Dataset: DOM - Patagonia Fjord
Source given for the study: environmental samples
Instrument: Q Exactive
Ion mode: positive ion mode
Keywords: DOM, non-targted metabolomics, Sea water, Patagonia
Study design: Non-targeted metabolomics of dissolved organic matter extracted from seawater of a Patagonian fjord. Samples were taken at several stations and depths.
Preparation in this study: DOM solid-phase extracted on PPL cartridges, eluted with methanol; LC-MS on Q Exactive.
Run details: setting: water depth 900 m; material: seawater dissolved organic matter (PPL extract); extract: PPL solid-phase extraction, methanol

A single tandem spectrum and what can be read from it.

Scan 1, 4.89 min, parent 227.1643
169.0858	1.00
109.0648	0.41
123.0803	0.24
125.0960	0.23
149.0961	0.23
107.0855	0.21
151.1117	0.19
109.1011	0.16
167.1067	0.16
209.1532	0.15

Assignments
1 (227.1643): Ion formula C13H23O3+; adduct and structure open.
Peak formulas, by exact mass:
- 209.1532: C13H21O2+
- 169.0858: C9H13O3+
- 167.1067: C10H15O2+
- 151.1117: C10H15O+
- 109.1011: C8H13+
- 109.0648: C7H9O+
- 107.0855: C8H11+
